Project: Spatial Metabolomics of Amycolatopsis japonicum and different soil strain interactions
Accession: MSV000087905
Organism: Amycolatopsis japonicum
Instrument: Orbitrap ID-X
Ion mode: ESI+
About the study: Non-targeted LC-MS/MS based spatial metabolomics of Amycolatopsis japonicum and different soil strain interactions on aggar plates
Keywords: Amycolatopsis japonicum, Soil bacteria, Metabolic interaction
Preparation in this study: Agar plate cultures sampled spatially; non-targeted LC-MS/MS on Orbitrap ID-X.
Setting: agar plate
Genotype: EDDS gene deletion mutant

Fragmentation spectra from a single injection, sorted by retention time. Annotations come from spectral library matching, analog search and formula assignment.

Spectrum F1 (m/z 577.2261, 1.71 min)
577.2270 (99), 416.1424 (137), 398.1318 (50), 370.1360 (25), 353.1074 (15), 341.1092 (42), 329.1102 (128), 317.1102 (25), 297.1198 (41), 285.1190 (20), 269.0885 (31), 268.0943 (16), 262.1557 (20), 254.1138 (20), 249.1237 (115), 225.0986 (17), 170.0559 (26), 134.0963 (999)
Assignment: No annotation.

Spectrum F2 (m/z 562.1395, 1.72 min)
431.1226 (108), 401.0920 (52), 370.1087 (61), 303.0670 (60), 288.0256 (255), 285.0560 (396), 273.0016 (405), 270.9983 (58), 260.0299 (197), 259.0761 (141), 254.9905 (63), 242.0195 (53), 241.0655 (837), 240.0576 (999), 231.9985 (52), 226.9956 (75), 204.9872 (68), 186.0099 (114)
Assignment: No confident match or formula.

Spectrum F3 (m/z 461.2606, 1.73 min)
455.1969 (13), 380.3677 (15), 326.0970 (14), 260.8444 (16), 231.1344 (399, C10H19N2O4+), 213.1237 (188, C10H17N2O3+), 213.0865 (15), 189.1234 (147, C8H17N2O3+), 189.1055 (20), 185.1288 (36), 143.1172 (22), 134.0965 (58, C9H12N+), 129.1021 (21), 128.0699 (17), 126.0912 (999, C7H12NO+), 84.0806 (531, C5H10N+)
Assignment: Ion formula C20H37N4O8+; adduct and structure open. Class: Carboxylic acids and derivatives. (p = 1.00).
Structure candidates for C10H18N2O4 [2M+H]+, most likely first: N,N'-Diacetyl-lysine, CC(=O)NCCCCC(NC(C)=O)C(=O)O (0.30); not listed (0.70)

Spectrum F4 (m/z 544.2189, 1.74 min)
544.2213 (133, C21H34N7O8S+ precursor), 288.1027 (79), 270.0909 (84), 260.1070 (39), 257.1251 (270, C10H17N4O4+), 239.1148 (133), 223.1081 (30), 185.0926 (24), 177.0695 (74), 167.0811 (27), 160.0427 (155, C6H10NO2S+), 156.0767 (999, C6H10N3O2+), 134.0965 (23), 129.0657 (53, C5H9N2O2+), 110.0711 (506, C5H8N3+), 104.0526 (154, C4H10NS+), 101.0708 (89, C4H9N2O+), 84.0441 (92, C4H6NO+)
Assignment: Ion formula C21H34N7O8S+; adduct and structure open. Class: Polypeptides. (p = 0.99)

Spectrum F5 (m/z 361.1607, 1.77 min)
279.1357 (48), 265.1191 (55, C13H17N2O4+ (loss of C2H8O4)), 237.1238 (143, C12H17N2O3+), 223.1081 (63, C11H15N2O3+), 197.1287 (43, C10H17N2O2+), 178.0865 (37), 156.0655 (248, C7H10NO3+), 155.1178 (101, C8H15N2O+), 137.1073 (91, C8H13N2+), 128.0704 (75, C6H10NO2+), 127.0948 (37), 126.0911 (63, C7H12NO+), 114.0549 (56, C5H8NO2+), 112.0754 (88, C6H10NO+), 100.0754 (999, C5H10NO+), 86.0597 (70, C4H8NO+), 84.0805 (65, C5H10N+), 70.0649 (225, C4H8N+)
Assignment: Tentative composition C15H25N2O8+. (p = 0.52)

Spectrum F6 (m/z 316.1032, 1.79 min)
238.0714 (102, C11H12NO5+ (loss of C2H6O3)), 221.0446 (143, C11H9O5+ (loss of C2H9NO3)), 212.0918 (999, C10H14NO4+), 210.0764 (199, C10H12NO4+), 194.0811 (439, C10H12NO3+), 184.0967 (151, C9H14NO3+), 173.0921 (149), 168.1018 (104, C9H14NO2+), 166.0862 (596, C9H12NO2+), 164.0704 (114, C9H10NO2+), 138.0912 (135, C8H12NO+), 134.0962 (302, C9H12N+), 121.0644 (104, C8H9O+), 116.0703 (301, C5H10NO2+), 112.0754 (255, C6H10NO+), 93.0697 (100, C7H9+), 74.0596 (169, C3H8NO+), 70.0648 (831, C4H8N+)
Assignment: Tentative composition C13H18NO8+. (p = 0.76)

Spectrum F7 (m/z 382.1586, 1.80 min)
382.1578 (475, C15H25N3NaO7+ precursor), 253.1156 (999, C10H18N2NaO4+), 235.1052 (603, C10H16N2NaO3+), 233.1263 (62, C11H18N2NaO2+), 212.0525 (166, C7H11NNaO5+), 211.1052 (299, C8H16N2NaO3+), 207.1098 (75, C9H16N2NaO2+), 171.0223 (46), 166.0837 (942, C7H13NNaO2+), 165.0996 (617, C7H14N2NaO+), 156.0767 (140, C6H10N3O2+), 150.0883 (51, C7H13NNaO+), 136.0758 (52, C8H10NO+), 134.0962 (180, C9H12N+), 110.0713 (80, C5H8N3+), 84.0807 (62, C5H10N+), 84.0441 (50, C4H6NO+), 70.0649 (101, C4H8N+)
Assignment: Likely formula C15H25N3O7 ([M+Na]+, ion C15H25N3NaO7+). Class: Carboxylic acids and derivatives. (p = 0.99).
Structure candidates for C15H25N3O7 [M+Na]+, most likely first: CC(=O)NCCCCC(NC(C)=O)C(=O)NC(CCC(=O)O)C(=O)O (in silico) (0.15); not listed (0.85)

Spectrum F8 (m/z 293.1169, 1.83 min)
216.0695 (19, C9H14NO3S+ (loss of C2H7NO2)), 195.1128 (11), 168.0656 (40, C8H10NO3+), 162.0759 (15), 150.0584 (240, C5H12NO2S+), 144.0656 (551, C6H10NO3+), 134.0966 (20), 133.0318 (378, C5H9O2S+), 122.0598 (14, C7H8NO+), 116.0706 (26, C5H10NO2+), 104.0528 (272, C4H10NS+), 102.0548 (36, C4H8NO2+), 98.0600 (999, C5H8NO+), 87.0262 (31, C4H7S+), 85.0282 (24, C4H5O2+), 84.0807 (92), 70.0650 (58, C4H8N+), 61.0106 (91, C2H5S+)
Assignment: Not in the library, but it fragments like gamma-Glutamylmethionine (CSCCC(NC(=O)CCC(N)C(=O)O)C(=O)O) offset by +14.0157 = +CH2. 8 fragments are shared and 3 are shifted. Likely C11H20N2O5S, observed as [M+H]+. Likely change: one more CH2 (methylated form or homolog). Treat the relationship as a lead only.

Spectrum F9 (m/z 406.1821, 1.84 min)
388.1721 (52, C16H26N3O8+ (loss of H2O)), 342.1299 (59, C14H20N3O7+ (loss of C2H8O2)), 296.1254 (96), 241.0829 (131), 195.0769 (57, C9H11N2O3+), 170.0815 (247, C8H12NO3+), 168.0659 (157, C8H10NO3+), 148.0970 (999, C6H14NO3+), 148.0605 (72, C5H10NO4+), 140.0711 (78, C7H10NO2+), 134.0967 (178, C9H12N+), 134.0814 (59, C5H12NO3+), 130.0500 (246, C5H8NO3+), 102.0913 (345, C5H12NO+), 102.0549 (275, C4H8NO2+), 84.0804 (55, C5H10N+), 84.0443 (563, C4H6NO+), 74.0601 (59, C3H8NO+)
Assignment: Likely formula C16H27N3O9 ([M+H]+, ion C16H28N3O9+). (p = 0.99)

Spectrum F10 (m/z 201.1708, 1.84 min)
201.1712 (136, C9H21N4O+ precursor), 184.1447 (145, C9H18N3O+ (loss of NH3)), 159.1492 (25), 142.1226 (862, C8H16NO+ (loss of CH5N3)), 141.1387 (240, C8H17N2+ (loss of CH4N2O)), 115.0864 (86, C5H11N2O+ (loss of C4H10N2)), 114.1024 (284, C5H12N3+ (loss of C4H9NO)), 100.0756 (17), 98.0599 (21), 97.0759 (41, C5H9N2+), 88.0754 (56, C4H10NO+), 86.0963 (24), 72.0805 (999, C4H10N+), 71.0489 (39), 70.0649 (117, C4H8N+), 60.0554 (25), 55.0541 (82, C4H7+)
Assignment: Likely formula C9H20N4O ([M+H]+, ion C9H21N4O+). Class: Carboxylic acids and derivatives. (p = 1.00).
Structure candidates for C9H20N4O [M+H]+, most likely first: N-[4-(diaminomethylideneamino)butyl]butanamide, CCCC(=O)NCCCCNC(=N)N (0.30); not listed (0.70)

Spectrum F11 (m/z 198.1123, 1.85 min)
156.1018 (579, C8H14NO2+ (loss of C2H2O)), 152.0703 (114, C8H10NO2+ (loss of C2H6O)), 139.0753 (955, C8H11O2+ (loss of C2H5NO)), 138.0912 (101, C8H12NO+ (loss of C2H4O2)), 124.0757 (155, C7H10NO+ (loss of C3H6O2)), 111.0803 (159, C7H11O+ (loss of C3H5NO2)), 110.0709 (71), 95.0854 (340, C7H11+), 95.0603 (159), 95.0489 (95, C6H7O+), 93.0696 (999, C7H9+), 91.0539 (188, C7H7+), 82.0647 (71, C5H8N+), 79.0539 (77, C6H7+), 70.0648 (180, C4H8N+), 67.0540 (203, C5H7+), 60.0807 (59, C3H10N+), 55.0542 (73, C4H7+)
Assignment: Ion formula C10H16NO3+; adduct and structure open. (p = 0.99)

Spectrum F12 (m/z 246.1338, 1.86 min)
200.1283 (999, C10H18NO3+ (loss of CH2O2)), 182.1177 (254, C10H16NO2+ (loss of CH2O2 + H2O)), 166.0864 (258, C9H12NO2+ (loss of C2H8O3)), 154.1225 (235, C9H16NO+ (loss of C2H4O4)), 146.0926 (275), 141.1022 (337), 126.0550 (362, C6H8NO2+), 114.0550 (202, C5H8NO2+), 110.0237 (298, C5H4NO2+), 98.0599 (198, C5H8NO+), 98.0235 (268, C4H4NO2+), 87.0551 (323), 87.0438 (202, C4H7O2+), 86.0962 (616, C5H12N+), 86.0600 (373, C4H8NO+), 84.0806 (353, C5H10N+), 70.0649 (718, C4H8N+), 69.0697 (408, C5H9+)
Assignment: Likely formula C11H19NO5 ([M+H]+, ion C11H20NO5+). (p = 0.99).
Structure candidates for C11H19NO5 [M+H]+, most likely first: 2-(4-carboxybutanoylamino)-3-methylpentanoic acid, CCC(C)C(NC(=O)CCCC(=O)O)C(=O)O (0.07); 2-(4-carboxybutanoylamino)-4-methylpentanoic acid, CC(C)CC(NC(=O)CCCC(=O)O)C(=O)O (0.05); not listed (0.88)

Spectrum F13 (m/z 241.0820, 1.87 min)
241.0820 (17, C10H13N2O5+ precursor), 195.0222 (144), 181.0608 (88, C8H9N2O3+ (loss of C2H4O2)), 151.0323 (16), 131.0339 (16), 119.0854 (19), 117.0446 (20), 113.0231 (11), 111.0551 (999, C5H7N2O+), 110.0058 (19), 107.0602 (14), 105.0697 (13), 105.0445 (74, C6H5N2+), 85.0282 (392, C4H5O2+), 83.9901 (20), 69.0445 (556, C3H5N2+), 68.0492 (23), 57.0334 (64, C3H5O+)
Assignment: Ion formula C10H13N2O5+; adduct and structure open. Possibly formed in the source. (p = 0.99)

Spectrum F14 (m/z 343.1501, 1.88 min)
325.1413 (182), 263.1392 (473, C14H19N2O3+ (loss of CH4O4)), 246.1125 (165, C14H16NO3+ (loss of CH7NO4)), 219.1493 (347, C13H19N2O+), 217.1339 (402, C13H17N2O+), 191.1544 (390, C12H19N2+), 182.1179 (228, C10H16NO2+), 181.1337 (301, C10H17N2O+), 164.0704 (262, C9H10NO2+), 140.0708 (176, C7H10NO2+), 138.0913 (216, C8H12NO+), 136.0757 (201, C8H10NO+), 134.0961 (192, C9H12N+), 120.0806 (999, C8H10N+), 110.0963 (173, C7H12N+), 100.0754 (171, C5H10NO+), 84.0805 (177, C5H10N+), 70.0649 (372, C4H8N+)
Assignment: Tentative composition C15H23N2O7+. (p = 0.78)

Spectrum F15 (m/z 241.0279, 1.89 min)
241.0280 (71, C9H9N2O4S+ precursor), 195.0224 (146, C8H7N2O2S+ (loss of CH2O2)), 181.0609 (85, C8H9N2O3+ (loss of COS)), 151.0324 (18), 131.0340 (18), 119.0855 (36), 117.0447 (26), 111.0552 (999, C5H7N2O+), 110.0060 (21), 105.0699 (27), 105.0447 (76, C6H5N2+), 91.0542 (15), 85.0283 (410, C4H5O2+), 83.9902 (24), 79.0541 (16), 69.0446 (558, C3H5N2+), 68.0494 (23), 57.0335 (70, C3H5O+)
Assignment: Tentative composition C9H9N2O4S+. (p = 0.51)

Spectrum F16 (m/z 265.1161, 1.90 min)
265.1165 (330, C11H18N2NaO4+ precursor), 223.0716 (171), 181.0610 (410, C8H9N2O3+ (loss of C3H9NaO)), 163.0502 (216, C8H7N2O2+), 155.0818 (269, C7H11N2O2+), 136.0368 (999, C5H7NNaO2+), 135.0552 (300, C7H7N2O+), 134.0966 (256, C9H12N+), 129.1018 (146, C6H13N2O+), 126.0912 (260, C7H12NO+), 122.0714 (134), 111.0439 (177, C6H7O2+), 84.0805 (808, C5H10N+), 83.0491 (125, C5H7O+), 81.0697 (123, C6H9+), 70.0648 (187, C4H8N+), 69.0695 (110, C5H9+), 55.0542 (178, C4H7+)
Assignment: Ion formula C11H18N2NaO4+; adduct and structure open. Another ion of the same compound would help confirm this. (p = 0.98)

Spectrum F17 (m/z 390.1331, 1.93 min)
296.1248 (199), 279.1002 (62, C10H19N2O5S+), 278.1133 (61, C13H16N3O4+), 241.0822 (178, C10H13N2O5+), 223.0717 (142, C10H11N2O4+), 216.0687 (89, C9H14NO3S+), 195.0765 (65, C9H11N2O3+), 168.0656 (156, C8H10NO3+), 150.0581 (488, C5H12NO2S+), 134.0963 (165, C9H12N+), 133.0317 (281, C5H9O2S+), 130.0497 (360, C5H8NO3+), 122.0599 (82, C7H8NO+), 104.0526 (206, C4H10NS+), 102.0547 (69, C4H8NO2+), 84.0806 (57, C5H10N+), 84.0441 (999, C4H6NO+), 70.0648 (63, C4H8N+)
Assignment: Ion formula C15H24N3O7S+; adduct and structure open. Class: Carboxylic acids and derivatives. (p = 0.93)

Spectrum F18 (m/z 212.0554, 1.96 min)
212.0555 (185, C9H10NO5+ precursor), 168.0656 (632, C8H10NO3+ (loss of CO2)), 166.0499 (999, C8H8NO3+ (loss of CH2O2)), 140.0341 (766, C6H6NO3+ (loss of C3H4O2)), 138.0549 (249, C7H8NO2+ (loss of C2H2O3)), 122.0598 (589, C7H8NO+ (loss of C2H2O4)), 112.0391 (239, C5H6NO2+), 110.0598 (179, C6H8NO+), 110.0234 (472, C5H4NO2+), 96.0441 (839, C5H6NO+), 94.0648 (488, C6H8N+), 94.0284 (118, C5H4NO+), 84.0441 (282, C4H6NO+), 83.0124 (223, C4H3O2+), 70.0649 (165), 68.0492 (573, C4H6N+), 56.0493 (149, C3H6N+), 55.0177 (191, C3H3O+)
Assignment: Ion formula C9H10NO5+; adduct and structure open. (p = 1.00)

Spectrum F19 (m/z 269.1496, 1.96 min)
269.1501 (865, C13H21N2O4+ precursor), 223.1452 (45), 223.1069 (45, C11H15N2O3+ (loss of C2H6O)), 209.1285 (38), 183.1131 (225, C9H15N2O2+ (loss of C4H6O2)), 177.1032 (60), 169.0973 (999, C8H13N2O2+), 156.0756 (41), 123.0914 (221, C7H11N2+), 110.0712 (109), 97.0758 (507, C5H9N2+), 94.0651 (38), 87.0438 (224, C4H7O2+), 85.0283 (42, C4H5O2+), 84.0807 (63, C5H10N+), 84.0444 (46, C4H6NO+), 72.0806 (44, C4H10N+), 70.0648 (121, C4H8N+)
Assignment: Ion formula C13H21N2O4+; adduct and structure open. (p = 0.98)

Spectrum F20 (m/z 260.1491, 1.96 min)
214.1437 (999, C11H20NO3+ (loss of CH2O2)), 196.1329 (231, C11H18NO2+ (loss of CH2O2 + H2O)), 168.1381 (88, C10H18NO+ (loss of C2H4O4)), 166.0496 (140), 145.0731 (85), 140.0704 (198, C7H10NO2+), 128.0703 (596, C6H10NO2+), 127.0625 (174), 111.0438 (123, C6H7O2+), 110.0598 (94, C6H8NO+), 94.0649 (96, C6H8N+), 86.0961 (604, C5H12N+), 84.0805 (259, C5H10N+), 83.0488 (108, C5H7O+), 70.0649 (120, C4H8N+), 69.0696 (189, C5H9+), 67.0540 (94, C5H7+), 61.0104 (127)
Assignment: Likely formula C12H21NO5 ([M+H]+, ion C12H22NO5+). Class: Carboxylic acids and derivatives. (p = 0.97).
Structure candidates for C12H21NO5 [M+H]+, most likely first: CC(=O)C(CCC(=O)O)NC(CC(C)C)C(=O)O (in silico) (0.10); not listed (0.90)

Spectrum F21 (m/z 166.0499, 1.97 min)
138.0550 (281, C7H8NO2+ (loss of CO)), 125.0708 (123), 124.0867 (147), 123.0790 (119), 120.0807 (563), 120.0442 (108, C7H6NO+ (loss of CH2O2)), 110.0598 (135, C6H8NO+ (loss of C2O2)), 103.0541 (118), 96.0442 (811, C5H6NO+ (loss of C3H2O2)), 95.0490 (180, C6H7O+ (loss of C2HNO2)), 94.0649 (999, C6H8N+ (loss of C2O3)), 92.0493 (870, C6H6N+ (loss of C2H2O3)), 80.0493 (103, C5H6N+ (loss of C3H2O3)), 68.0492 (338, C4H6N+ (loss of C4H2O3)), 67.0540 (184, C5H7+ (loss of C3HNO3)), 65.0384 (380, C5H5+), 55.0177 (368, C3H3O+), 54.0337 (433, C3H4N+)
Assignment: Ion formula C8H8NO3+; adduct and structure open. (p = 0.99)

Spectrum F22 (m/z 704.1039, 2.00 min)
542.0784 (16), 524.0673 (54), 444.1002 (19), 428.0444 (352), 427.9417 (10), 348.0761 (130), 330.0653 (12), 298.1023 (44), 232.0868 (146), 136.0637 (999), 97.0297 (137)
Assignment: No annotation.

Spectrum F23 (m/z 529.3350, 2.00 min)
529.3336 (178, C24H45N6O7+ precursor), 511.3253 (19), 341.2185 (38), 323.2078 (23), 317.2181 (999, C14H29N4O4+), 300.1919 (140, C14H26N3O4+), 299.2081 (35), 254.1858 (70, C13H24N3O2+), 214.1262 (51), 213.1233 (236, C10H17N2O3+), 212.1756 (54, C11H22N3O+), 195.1489 (31), 189.1231 (197, C8H17N2O3+), 171.1123 (22), 129.1021 (108, C6H13N2O+), 126.0911 (514, C7H12NO+), 84.0806 (575, C5H10N+), 72.0808 (15)
Assignment: Likely formula C24H44N6O7 ([M+H]+, ion C24H45N6O7+). Class: Carboxylic acids and derivatives. (p = 0.97)

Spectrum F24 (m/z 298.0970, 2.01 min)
232.1096 (18), 221.1299 (20), 169.0985 (35), 168.0661 (26), 145.0327 (22), 143.1552 (54), 136.0626 (999), 128.0712 (19), 120.0813 (23), 98.0963 (22), 97.0288 (79, C5H5O2+), 85.0282 (24), 84.0811 (161), 84.0445 (29), 75.0266 (72, C3H7S+), 72.0810 (49), 70.0653 (101), 61.0108 (178, C2H5S+)
Assignment: [M+H]+ of C11H15N5O3S. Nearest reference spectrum 5'-methylthioadenosine, C1(CSC)OC(n2cnc3c(N)ncnc32)C(O)C1O; the fit is partial, so an isomer is as likely. Belongs to Nucleosides, nucleotides, and analogues / 5-deoxyribonucleosides.

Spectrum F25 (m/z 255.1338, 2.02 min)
255.1339 (445, C12H19N2O4+ precursor), 209.1282 (23), 196.0968 (20), 191.0820 (23), 165.0654 (12), 155.0814 (999, C7H11N2O2+), 150.0915 (22), 110.0840 (19), 110.0712 (17), 109.0760 (101, C6H9N2+), 95.0603 (48, C5H7N2+), 84.0806 (15), 82.0651 (19), 72.0807 (12), 70.0650 (46, C4H8N+), 68.0495 (14), 59.0491 (31), 55.0542 (19)
Assignment: Likely formula C12H18N2O4 ([M+H]+, ion C12H19N2O4+). (p = 0.80)

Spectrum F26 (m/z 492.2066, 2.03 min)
492.2066 (999, C20H31N5NaO8+ precursor), 474.1938 (51, C20H29N5NaO7+ (loss of H2O)), 395.1536 (529, C15H24N4NaO7+ (loss of C5H7NO)), 377.1417 (111, C15H22N4NaO6+), 298.1014 (298, C10H17N3NaO6+), 280.0903 (721, C10H15N3NaO5+), 262.0777 (77, C7H12N5O6+), 252.0950 (715, C9H15N3NaO4+), 250.0779 (71, C6H12N5O6+), 248.1018 (47), 236.1003 (51, C9H15N3NaO3+), 235.1051 (205, C10H16N2NaO3+), 234.0848 (277, C9H13N3NaO3+), 222.0861 (42), 138.0524 (74, C5H9NNaO2+), 136.0614 (270, C5H6N5+), 97.0280 (54, C5H5O2+), 70.0647 (66, C4H8N+)
Assignment: Likely formula C20H31N5O8 ([M+Na]+, ion C20H31N5NaO8+). Class: Polypeptides. (p = 0.99).
Structure candidates for C20H31N5O8 [M+Na]+, most likely first: CC(=O)NC(CO)C(=O)NC(CCC(N)=O)C(=O)N1CCCC1C(=O)N1CCCC1C(=O)O (in silico) (0.16); not listed (0.84)

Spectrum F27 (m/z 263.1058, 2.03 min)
221.0959 (23), 144.0655 (355, C6H10NO3+), 134.0270 (34), 120.0477 (36), 116.0528 (16), 103.0211 (22), 102.0549 (10), 98.0599 (284, C5H8NO+), 88.0214 (43, C3H6NS+), 86.0598 (544, C4H8NO+), 68.0493 (16), 56.0493 (999, C3H6N+)
Assignment: Ion formula C10H19N2O4S+; adduct and structure open. Class: Carboxylic acids and derivatives. (p = 0.98)

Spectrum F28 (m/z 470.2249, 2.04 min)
240.0981 (62, C10H14N3O4+), 213.1234 (999, C10H17N2O3+), 209.0923 (23), 198.0874 (14), 181.0973 (20), 129.0655 (141, C5H9N2O2+), 116.0703 (185, C5H10NO2+), 112.0389 (89, C5H6NO2+), 101.0706 (85, C4H9N2O+), 84.0440 (98, C4H6NO+), 70.0648 (301, C4H8N+)
Assignment: Ion formula C20H32N5O8+; adduct and structure open. Class: Polypeptides. (p = 1.00)

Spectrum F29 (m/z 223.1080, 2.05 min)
205.1335 (38), 205.0967 (10), 151.1227 (13), 137.1073 (49, C8H13N2+ (loss of C3H2O3)), 134.0963 (947, C9H12N+ (loss of C2H3NO3)), 120.0806 (999, C8H10N+), 119.0729 (41), 112.0867 (21), 105.0695 (21), 103.0540 (45, C8H7+), 93.0698 (22), 91.0544 (12), 90.0170 (14), 87.0438 (46, C4H7O2+), 86.0598 (28), 70.0649 (31), 56.0493 (61, C3H6N+)
Assignment: Likely formula C11H14N2O3 ([M+H]+, ion C11H15N2O3+). Class: Carboxylic acids and derivatives. (p = 0.98).
Structure candidates for C11H14N2O3 [M+H]+, most likely first: Glycyl-phenylalanine, NCC(=O)NC(Cc1ccccc1)C(=O)O (0.22); not listed (0.78)
